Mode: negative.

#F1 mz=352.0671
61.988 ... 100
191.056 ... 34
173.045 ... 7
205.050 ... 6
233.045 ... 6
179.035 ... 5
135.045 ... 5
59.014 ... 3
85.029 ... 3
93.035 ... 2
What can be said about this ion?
Precursor ion composition C15H14NO9-; no structure assigned. Collision energy 27.5.
Peak assignments: 135.045 C8H7O2- | 173.045 C7H9O5- | 179.035 C9H7O4- | 205.050 C11H9O4- | 233.045 C12H9O5-

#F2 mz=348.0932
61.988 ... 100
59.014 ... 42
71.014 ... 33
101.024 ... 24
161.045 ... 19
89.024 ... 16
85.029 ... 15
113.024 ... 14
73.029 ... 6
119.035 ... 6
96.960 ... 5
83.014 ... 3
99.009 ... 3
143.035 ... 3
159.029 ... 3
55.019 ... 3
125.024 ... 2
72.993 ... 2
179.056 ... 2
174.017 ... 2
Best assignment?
Ion formula probably C13H18NO10-. Collision energy 27.5.
Peak assignments: 59.014 C2H3O2- | 71.014 C3H3O2- | 73.029 C3H5O2- | 85.029 C4H5O2- | 89.024 C3H5O3- | 101.024 C4H5O3- | 113.024 C5H5O3- | 119.035 C4H7O4- | 161.045 C6H9O5-

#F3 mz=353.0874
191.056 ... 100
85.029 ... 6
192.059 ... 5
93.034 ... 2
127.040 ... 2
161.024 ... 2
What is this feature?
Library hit: Chlorogenic Acid; C16H18O9; [M-H]-; O=C(C=Cc1ccc(O)c(O)c1)OC1CC(O)(C(=O)O)CC(O)C1O. The spectrum does not separate it from 1-Caffeoylquinic acid (O=C(C=Cc1ccc(O)c(O)c1)OC1(C(=O)O)CC(O)C(O)C(O)C1). Collision energy 27.5.
Peak assignments: 85.029 C4H5O2- | 93.034 C6H5O- | 127.040 C6H7O3- | 161.024 C9H5O3- | 191.056 C7H11O6-

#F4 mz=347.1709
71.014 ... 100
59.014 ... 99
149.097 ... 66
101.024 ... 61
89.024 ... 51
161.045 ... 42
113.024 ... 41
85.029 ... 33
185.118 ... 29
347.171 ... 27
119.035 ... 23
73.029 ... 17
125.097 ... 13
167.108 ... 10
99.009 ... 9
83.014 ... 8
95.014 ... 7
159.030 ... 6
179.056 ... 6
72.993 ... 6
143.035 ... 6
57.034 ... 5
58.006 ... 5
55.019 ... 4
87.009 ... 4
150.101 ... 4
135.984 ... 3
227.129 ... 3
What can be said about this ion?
Composition C16H27O8-; not identified further. Collision energy 27.5.
Peak assignments: 55.019 C3H3O- | 57.034 C3H5O- | 59.014 C2H3O2- | 71.014 C3H3O2- | 72.993 C2HO3- | 73.029 C3H5O2- | 83.014 C4H3O2- | 85.029 C4H5O2- | 87.009 C3H3O3- | 89.024 C3H5O3- | 95.014 C5H3O2- | 99.009 C4H3O3- | 101.024 C4H5O3- | 113.024 C5H5O3- | 119.035 C4H7O4- | 125.097 C8H13O- | 143.035 C6H7O4- | 149.097 C10H13O- | 159.030 C6H7O5- | 161.045 C6H9O5- | 167.108 C10H15O2- | 179.056 C6H11O6- | 185.118 C10H17O3- | 347.171 C16H27O8- precursor

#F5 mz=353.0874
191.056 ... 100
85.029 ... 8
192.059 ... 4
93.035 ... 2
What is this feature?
Neutral formula C16H18O9 ([M-H]-); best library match Chlorogenic Acid, SMILES O=C(C=Cc1ccc(O)c(O)c1)OC1CC(O)(C(=O)O)CC(O)C1O. Could also be 1-Caffeoylquinic acid (O=C(C=Cc1ccc(O)c(O)c1)OC1(C(=O)O)CC(O)C(O)C(O)C1). Collision energy 27.5.
Peak assignments: 85.029 C4H5O2- | 93.035 C6H5O- | 191.056 C7H11O6-

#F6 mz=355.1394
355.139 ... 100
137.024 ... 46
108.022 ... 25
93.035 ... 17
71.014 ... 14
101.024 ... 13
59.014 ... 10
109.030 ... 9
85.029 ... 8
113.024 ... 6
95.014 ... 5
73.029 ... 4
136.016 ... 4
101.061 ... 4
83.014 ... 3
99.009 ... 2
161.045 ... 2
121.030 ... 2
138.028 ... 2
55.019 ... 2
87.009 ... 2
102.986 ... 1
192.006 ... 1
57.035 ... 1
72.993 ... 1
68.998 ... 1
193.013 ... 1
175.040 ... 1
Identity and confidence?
Likely formula C17H24O8 ([M-H]-, ion C17H23O8-). Collision energy 27.5.
Peak assignments: 59.014 C2H3O2- | 71.014 C3H3O2- | 73.029 C3H5O2- | 83.014 C4H3O2- | 85.029 C4H5O2- | 93.035 C6H5O- | 95.014 C5H3O2- | 99.009 C4H3O3- | 101.024 C4H5O3- | 101.061 C5H9O2- | 108.022 C6H4O2-• | 109.030 C6H5O2- | 113.024 C5H5O3- | 137.024 C7H5O3- | 161.045 C6H9O5- | 355.139 C17H23O8- precursor

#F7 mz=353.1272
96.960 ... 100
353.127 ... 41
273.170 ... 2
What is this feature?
Likely formula C14H26O8S ([M-H]-, ion C14H25O8S-). Collision energy 27.5.
Peak assignments: 96.960 HO4S- | 353.127 C14H25O8S- precursor

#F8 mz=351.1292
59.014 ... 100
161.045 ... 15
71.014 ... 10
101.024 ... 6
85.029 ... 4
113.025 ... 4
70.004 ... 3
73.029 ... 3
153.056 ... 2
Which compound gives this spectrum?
Likely formula C14H24O10 ([M-H]-, ion C14H23O10-). Collision energy 27.5.
Peak assignments: 59.014 C2H3O2- | 71.014 C3H3O2- | 85.029 C4H5O2- | 101.024 C4H5O3- | 161.045 C6H9O5-

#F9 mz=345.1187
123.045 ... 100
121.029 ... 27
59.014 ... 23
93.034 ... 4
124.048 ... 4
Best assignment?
Neutral formula C13H18O7 ([M+CH3COO]-); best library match Salicin, SMILES C(O)c1ccccc1OC1OC(CO)C(O)C(O)C1O. Regioisomers cannot be ruled out by MS2. Collision energy 27.5.
Peak assignments: 59.014 C2H3O2- | 93.034 C6H5O- | 121.029 C7H5O2- | 123.045 C7H7O2-

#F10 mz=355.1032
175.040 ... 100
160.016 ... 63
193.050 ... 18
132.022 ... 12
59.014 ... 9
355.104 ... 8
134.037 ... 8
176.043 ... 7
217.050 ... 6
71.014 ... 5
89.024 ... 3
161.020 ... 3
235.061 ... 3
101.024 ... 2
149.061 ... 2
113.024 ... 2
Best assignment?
Likely formula C16H20O9 ([M-H]-, ion C16H19O9-). Class: Cinnamic acids and derivatives. Collision energy 27.5.
Peak assignments: 59.014 C2H3O2- | 71.014 C3H3O2- | 175.040 C10H7O3- | 193.050 C10H9O4- | 217.050 C12H9O4- | 355.104 C16H19O9- precursor
Candidates for C16H20O9 [M-H]-, with the chance of each: COc1cc(C=CC(=O)OC2C(O)OC(CO)C(O)C2O)ccc1O (0.47) | HY-N2723, COc1cc(C=CC(=O)OCC2OC(O)C(O)C(O)C2O)ccc1O (0.04) | Feruloyl Hexoside, COc1cc(C=CC(=O)OC2OC(CO)C(O)C(O)C2O)ccc1O (0.04) | other (0.45)

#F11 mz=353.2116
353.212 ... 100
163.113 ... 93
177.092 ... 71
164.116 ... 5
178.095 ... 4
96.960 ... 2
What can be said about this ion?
Likely formula C23H30O3 ([M-H]-, ion C23H29O3-). Collision energy 27.5.
Peak assignments: 163.113 C11H15O- | 177.092 C11H13O2- | 353.212 C23H29O3- precursor
Candidates for C23H30O3 [M-H]-, with the chance of each: Cc1cc(Cc2cc(C)cc(C(C)(C)C=O)c2O)c(O)c(C(C)(C)C)c1 (in silico) (0.10) | Cc1cc(C(C)(C)C)cc(Cc2cc(C(C)(C)C)cc(C=O)c2O)c1O (0.09) | Cc1cc(Cc2cc(C=O)cc(C(C)(C)C)c2O)c(O)c(C(C)(C)C)c1 (in silico) (0.04) | bis(3-tert-butyl-2-hydroxy-5-methylphenyl)methanone, Cc1cc(C(=O)c2cc(C)cc(C(C)(C)C)c2O)c(O)c(C(C)(C)C)c1 (0.03) | other (0.74)

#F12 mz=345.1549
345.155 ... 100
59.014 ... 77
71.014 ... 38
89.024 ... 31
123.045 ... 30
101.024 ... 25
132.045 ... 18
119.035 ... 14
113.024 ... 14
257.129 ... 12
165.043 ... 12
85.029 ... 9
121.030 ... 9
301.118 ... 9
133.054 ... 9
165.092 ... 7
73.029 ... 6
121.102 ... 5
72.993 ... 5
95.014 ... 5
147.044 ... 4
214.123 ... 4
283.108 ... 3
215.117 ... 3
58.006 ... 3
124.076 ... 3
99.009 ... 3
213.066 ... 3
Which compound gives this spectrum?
Likely formula C16H26O8 ([M-H]-, ion C16H25O8-). Collision energy 27.5.
Peak assignments: 59.014 C2H3O2- | 71.014 C3H3O2- | 72.993 C2HO3- | 73.029 C3H5O2- | 85.029 C4H5O2- | 89.024 C3H5O3- | 95.014 C5H3O2- | 101.024 C4H5O3- | 113.024 C5H5O3- | 119.035 C4H7O4- | 121.030 C7H5O2- | 121.102 C9H13- | 123.045 C7H7O2- | 165.092 C10H13O2- | 345.155 C16H25O8- precursor

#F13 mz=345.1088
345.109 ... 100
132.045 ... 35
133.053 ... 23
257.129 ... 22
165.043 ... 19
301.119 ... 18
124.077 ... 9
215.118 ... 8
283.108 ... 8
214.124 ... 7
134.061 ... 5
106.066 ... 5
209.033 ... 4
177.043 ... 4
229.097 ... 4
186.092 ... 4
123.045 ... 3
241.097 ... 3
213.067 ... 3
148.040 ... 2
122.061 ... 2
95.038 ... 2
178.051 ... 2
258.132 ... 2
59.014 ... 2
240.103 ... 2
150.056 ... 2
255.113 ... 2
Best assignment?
Likely formula C17H18N2O6 ([M-H]-, ion C17H17N2O6-). Collision energy 27.5.
Peak assignments: 59.014 C2H3O2- | 106.066 C7H8N- | 122.061 C7H8NO- | 123.045 C7H7O2- | 124.077 C7H10NO- | 132.045 C8H6NO- | 133.053 C8H7NO-• | 134.061 C8H8NO- | 148.040 C8H6NO2- | 150.056 C8H8NO2- | 165.043 C8H7NO3-• | 177.043 C9H7NO3-• | 178.051 C9H8NO3- | 186.092 C12H12NO- | 209.033 C9H7NO5-• | 213.067 C12H9N2O2- | 214.124 C14H16NO- | 215.118 C13H15N2O- | 240.103 C15H14NO2- | 257.129 C15H17N2O2- (C2O4 lost) | 283.108 C16H15N2O3- (CH2O3 lost) | 301.119 C16H17N2O4- (CO2 lost) | 345.109 C17H17N2O6- precursor

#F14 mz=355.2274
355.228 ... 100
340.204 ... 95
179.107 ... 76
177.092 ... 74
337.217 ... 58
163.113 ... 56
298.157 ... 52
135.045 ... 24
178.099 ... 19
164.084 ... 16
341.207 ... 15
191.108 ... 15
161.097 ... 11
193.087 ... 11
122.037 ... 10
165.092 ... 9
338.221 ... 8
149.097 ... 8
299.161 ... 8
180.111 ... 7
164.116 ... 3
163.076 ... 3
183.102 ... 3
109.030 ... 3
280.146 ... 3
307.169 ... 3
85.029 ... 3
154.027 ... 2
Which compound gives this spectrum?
Likely formula C23H32O3 ([M-H]-, ion C23H31O3-). Collision energy 27.5.
Peak assignments: 122.037 C7H6O2-• | 135.045 C8H7O2- | 149.097 C10H13O- | 161.097 C11H13O- | 163.113 C11H15O- | 164.084 C10H12O2-• | 165.092 C10H13O2- | 177.092 C11H13O2- | 178.099 C11H14O2-• | 179.107 C11H15O2- | 191.108 C12H15O2- | 193.087 C11H13O3- | 298.157 C19H22O3-• | 337.217 C23H29O2- (H2O lost) | 340.204 C22H28O3-• | 355.228 C23H31O3- precursor

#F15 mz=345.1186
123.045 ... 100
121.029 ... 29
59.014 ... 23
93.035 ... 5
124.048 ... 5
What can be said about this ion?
Salicin, C13H18O7, [M+CH3COO]-, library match (level 2). SMILES OCc1ccccc1OC1OC(CO)C(O)C(O)C1O No standard was run, so an isomer is possible. Collision energy 27.5.
Peak assignments: 59.014 C2H3O2- | 93.035 C6H5O- | 121.029 C7H5O2- | 123.045 C7H7O2-

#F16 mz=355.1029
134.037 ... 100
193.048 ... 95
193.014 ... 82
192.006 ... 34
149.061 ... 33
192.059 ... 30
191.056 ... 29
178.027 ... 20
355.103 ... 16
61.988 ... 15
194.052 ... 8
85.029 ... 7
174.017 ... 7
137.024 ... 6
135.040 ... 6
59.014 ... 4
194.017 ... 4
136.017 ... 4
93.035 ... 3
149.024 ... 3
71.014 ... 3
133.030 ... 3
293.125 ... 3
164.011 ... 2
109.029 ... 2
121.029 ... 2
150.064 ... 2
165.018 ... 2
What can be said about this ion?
Composition C16H19O9-; not identified further. Collision energy 27.5.
Peak assignments: 59.014 C2H3O2- | 85.029 C4H5O2- | 134.037 C8H6O2-• | 137.024 C7H5O3- | 149.061 C9H9O2- | 178.027 C9H6O4-• | 191.056 C7H11O6- | 192.059 C14H8O-• | 193.014 C9H5O5- | 355.103 C16H19O9- precursor

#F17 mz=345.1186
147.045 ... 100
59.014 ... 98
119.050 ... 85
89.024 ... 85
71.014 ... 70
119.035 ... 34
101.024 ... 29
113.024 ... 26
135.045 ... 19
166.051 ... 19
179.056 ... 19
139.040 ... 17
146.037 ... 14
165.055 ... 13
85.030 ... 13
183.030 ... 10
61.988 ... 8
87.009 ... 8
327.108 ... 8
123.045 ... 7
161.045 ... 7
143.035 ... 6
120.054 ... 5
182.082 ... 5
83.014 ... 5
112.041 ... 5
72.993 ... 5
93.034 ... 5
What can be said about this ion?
Likely formula C15H22O9 ([M-H]-, ion C15H21O9-). Collision energy 27.5.
Peak assignments: 59.014 C2H3O2- | 71.014 C3H3O2- | 72.993 C2HO3- | 83.014 C4H3O2- | 85.030 C4H5O2- | 87.009 C3H3O3- | 89.024 C3H5O3- | 93.034 C6H5O- | 101.024 C4H5O3- | 113.024 C5H5O3- | 119.035 C4H7O4- | 119.050 C8H7O- | 123.045 C7H7O2- | 135.045 C8H7O2- | 139.040 C7H7O3- | 143.035 C6H7O4- | 146.037 C9H6O2-• | 147.045 C9H7O2- | 161.045 C6H9O5- | 179.056 C6H11O6- | 183.030 C8H7O5- | 327.108 C15H19O8- (H2O lost)

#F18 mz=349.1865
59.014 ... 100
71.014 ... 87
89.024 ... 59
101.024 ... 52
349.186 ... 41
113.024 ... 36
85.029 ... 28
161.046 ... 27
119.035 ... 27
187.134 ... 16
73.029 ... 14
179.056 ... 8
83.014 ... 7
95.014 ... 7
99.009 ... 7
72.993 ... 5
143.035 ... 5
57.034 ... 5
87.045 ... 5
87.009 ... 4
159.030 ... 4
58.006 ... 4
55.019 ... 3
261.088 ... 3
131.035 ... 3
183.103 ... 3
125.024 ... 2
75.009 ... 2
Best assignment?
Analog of 2-(6-hydroxy-2,6-dimethylocta-2,7-dienoxy)-6-(hydroxymethyl)oxane-3,4,5-triol (C=CC(C)(O)CCC=C(C)COC1OC(CO)C(O)C(O)C1O); mass difference +18.0106, +H2O. Ion formula C16H29O8-. Most simply water added: a hydrated form, or a less dehydrated ion of the same compound, position undetermined. Collision energy 27.5.
Peak assignments: 55.019 C3H3O- | 57.034 C3H5O- | 59.014 C2H3O2- | 71.014 C3H3O2- | 72.993 C2HO3- | 73.029 C3H5O2- | 75.009 C2H3O3- | 83.014 C4H3O2- | 85.029 C4H5O2- | 87.009 C3H3O3- | 87.045 C4H7O2- | 89.024 C3H5O3- | 95.014 C5H3O2- | 99.009 C4H3O3- | 101.024 C4H5O3- | 113.024 C5H5O3- | 119.035 C4H7O4- | 125.024 C6H5O3- | 131.035 C5H7O4- | 143.035 C6H7O4- | 159.030 C6H7O5- | 161.046 C6H9O5- | 179.056 C6H11O6- | 187.134 C10H19O3- | 349.186 C16H29O8- precursor

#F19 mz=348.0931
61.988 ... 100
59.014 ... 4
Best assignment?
Ion formula probably C13H18NO10-. Collision energy 27.5.
Peak assignments: 59.014 C2H3O2-

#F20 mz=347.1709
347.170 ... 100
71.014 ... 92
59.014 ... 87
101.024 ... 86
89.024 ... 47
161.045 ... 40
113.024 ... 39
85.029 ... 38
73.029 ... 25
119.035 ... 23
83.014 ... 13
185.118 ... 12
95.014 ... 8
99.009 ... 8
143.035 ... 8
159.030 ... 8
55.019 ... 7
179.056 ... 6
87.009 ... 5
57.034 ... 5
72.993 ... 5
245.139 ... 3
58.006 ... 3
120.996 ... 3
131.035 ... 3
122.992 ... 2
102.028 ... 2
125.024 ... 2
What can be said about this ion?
Likely formula C16H28O8 ([M-H]-, ion C16H27O8-). Collision energy 27.5.
Peak assignments: 55.019 C3H3O- | 57.034 C3H5O- | 59.014 C2H3O2- | 71.014 C3H3O2- | 72.993 C2HO3- | 73.029 C3H5O2- | 83.014 C4H3O2- | 85.029 C4H5O2- | 87.009 C3H3O3- | 89.024 C3H5O3- | 95.014 C5H3O2- | 99.009 C4H3O3- | 101.024 C4H5O3- | 113.024 C5H5O3- | 119.035 C4H7O4- | 143.035 C6H7O4- | 159.030 C6H7O5- | 161.045 C6H9O5- | 179.056 C6H11O6- | 185.118 C10H17O3- | 347.170 C16H27O8- precursor

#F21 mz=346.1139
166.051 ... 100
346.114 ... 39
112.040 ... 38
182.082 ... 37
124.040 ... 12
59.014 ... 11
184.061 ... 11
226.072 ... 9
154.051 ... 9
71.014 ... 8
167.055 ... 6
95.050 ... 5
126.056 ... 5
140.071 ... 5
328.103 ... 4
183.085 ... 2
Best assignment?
Likely formula C14H21NO9 ([M-H]-, ion C14H20NO9-). Collision energy 27.5.
Peak assignments: 59.014 C2H3O2- | 71.014 C3H3O2- | 95.050 C6H7O- | 112.040 C5H6NO2- | 124.040 C6H6NO2- | 126.056 C6H8NO2- | 140.071 C7H10NO2- | 154.051 C7H8NO3- | 166.051 C8H8NO3- | 182.082 C9H12NO3- | 184.061 C8H10NO4- | 226.072 C10H12NO5- | 346.114 C14H20NO9- precursor

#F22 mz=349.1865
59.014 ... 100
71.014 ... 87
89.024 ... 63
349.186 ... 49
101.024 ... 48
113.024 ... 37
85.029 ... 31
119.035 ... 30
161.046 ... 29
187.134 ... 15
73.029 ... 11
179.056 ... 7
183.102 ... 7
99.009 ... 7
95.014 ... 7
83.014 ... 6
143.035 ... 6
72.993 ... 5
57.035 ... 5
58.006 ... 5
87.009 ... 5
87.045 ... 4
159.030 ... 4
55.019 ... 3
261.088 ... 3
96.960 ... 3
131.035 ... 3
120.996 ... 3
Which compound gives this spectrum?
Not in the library, but it fragments like 2-(6-hydroxy-2,6-dimethylocta-2,7-dienoxy)-6-(hydroxymethyl)oxane-3,4,5-triol (C=CC(C)(O)CCC=C(C)COC1OC(CO)C(O)C(O)C1O) offset by +18.0106 = +H2O. Ion formula C16H29O8-. Reads as water added: a hydrated form, or a less dehydrated ion of the same compound. Collision energy 27.5.
Peak assignments: 55.019 C3H3O- | 57.035 C3H5O- | 59.014 C2H3O2- | 71.014 C3H3O2- | 72.993 C2HO3- | 73.029 C3H5O2- | 83.014 C4H3O2- | 85.029 C4H5O2- | 87.009 C3H3O3- | 87.045 C4H7O2- | 89.024 C3H5O3- | 95.014 C5H3O2- | 99.009 C4H3O3- | 101.024 C4H5O3- | 113.024 C5H5O3- | 119.035 C4H7O4- | 131.035 C5H7O4- | 143.035 C6H7O4- | 159.030 C6H7O5- | 161.046 C6H9O5- | 179.056 C6H11O6- | 187.134 C10H19O3- | 349.186 C16H29O8- precursor

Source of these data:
Source given for the study: Salix chienii
Instrument: Q Exactive
Dataset: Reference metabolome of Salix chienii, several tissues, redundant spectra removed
